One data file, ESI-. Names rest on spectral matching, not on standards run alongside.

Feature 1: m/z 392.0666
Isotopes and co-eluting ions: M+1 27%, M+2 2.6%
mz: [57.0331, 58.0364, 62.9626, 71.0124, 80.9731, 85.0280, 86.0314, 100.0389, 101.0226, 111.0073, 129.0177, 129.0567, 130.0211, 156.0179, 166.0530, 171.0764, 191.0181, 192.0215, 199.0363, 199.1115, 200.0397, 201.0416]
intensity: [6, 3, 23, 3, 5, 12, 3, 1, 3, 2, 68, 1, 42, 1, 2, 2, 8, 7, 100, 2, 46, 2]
ann: [null, null, null, null, null, null, null, null, null, null, null, null, null, null, null, null, "C10H7O2S-", null, null, null, null, null]
Assignment: Best formula C18H14F3N3O2S as [M-H]-; not identified further. RT = 318 s CE 35.

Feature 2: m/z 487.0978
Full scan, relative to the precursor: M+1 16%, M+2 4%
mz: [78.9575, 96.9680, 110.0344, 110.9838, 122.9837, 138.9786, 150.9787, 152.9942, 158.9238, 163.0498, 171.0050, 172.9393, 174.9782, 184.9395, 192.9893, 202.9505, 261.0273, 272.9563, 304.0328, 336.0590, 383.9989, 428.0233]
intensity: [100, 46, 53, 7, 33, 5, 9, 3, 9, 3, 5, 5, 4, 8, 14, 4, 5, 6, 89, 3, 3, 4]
ann: [null, null, null, null, null, null, null, null, null, null, null, null, null, null, "C3H4N3O5P-•", null, null, "C5H7O9P2-", null, "C10H15N3O8P-", "C9H12N3O10P2-", null]
Assignment: [M-H]-, C14H26N4O11P2, C[N+](C)(C)CCOP(=O)(O)OP(=O)([O-])OCC1OC(n2ccc(N)nc2=O)C(O)C1O, Citicoline [level 2]. Class: Nucleosides, nucleotides, and analogues > Pyrimidine nucleotides. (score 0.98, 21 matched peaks). RT = 494 s CE 35.

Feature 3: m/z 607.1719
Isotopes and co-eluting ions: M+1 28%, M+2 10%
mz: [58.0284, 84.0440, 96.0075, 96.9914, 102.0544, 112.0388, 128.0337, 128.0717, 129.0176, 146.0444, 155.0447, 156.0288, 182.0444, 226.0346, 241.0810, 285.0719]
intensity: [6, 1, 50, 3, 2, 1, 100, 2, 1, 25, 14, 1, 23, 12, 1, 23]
ann: [null, null, null, null, null, null, null, null, null, null, null, null, "C6H6N4O3-•", null, null, "C11H13N2O7-"]
Assignment: The ion is C22H31N4O16-. RT = 602 s CE 35.
Chance of each structure for C11H16N2O8 [2M-H]-: spaglumic acid, CC(=O)NC(CC(=O)O)C(=O)NC(CCC(=O)O)C(=O)O, p=0.30 | CC(=O)NC(CC(=O)NC(CCC(=O)O)C(=O)O)C(=O)O, p=0.11 | other, p=0.59

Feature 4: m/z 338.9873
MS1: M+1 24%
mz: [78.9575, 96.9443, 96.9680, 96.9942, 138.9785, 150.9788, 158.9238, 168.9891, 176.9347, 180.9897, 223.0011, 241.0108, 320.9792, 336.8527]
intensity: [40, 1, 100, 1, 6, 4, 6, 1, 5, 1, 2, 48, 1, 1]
ann: [null, null, null, null, null, null, null, null, null, null, null, "C6H10O8P- (H3PO4 lost)", null, null]
Assignment: C6H14O12P2, seen as [M-H]-. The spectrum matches Fosfructose, O=P(O)(O)OCC1OC(O)(COP(=O)(O)O)C(O)C1O (MSI level 2). The spectrum does not separate it from Fructose 1,6-biphosphate (O=C(C(O)COP(=O)(O)O)C(O)C(O)COP(=O)(O)O). Compound class: Organic oxygen compounds / Organooxygen compounds. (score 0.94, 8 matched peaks). RT = 662 s CE 35.

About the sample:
Organism: Mus musculus
Acquired on: Thermo Q Exactive Orbitrap
Preparation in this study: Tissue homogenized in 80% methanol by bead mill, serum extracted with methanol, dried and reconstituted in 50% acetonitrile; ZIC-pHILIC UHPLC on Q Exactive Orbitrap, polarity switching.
Sample: time: embryonic day 15; genotype: Akita diabetic dam; material: fetal brain; treatment: 13C-glucose infusion of dam for 3 hours; health: diabetic pregnancy (hyperglycemic)
Data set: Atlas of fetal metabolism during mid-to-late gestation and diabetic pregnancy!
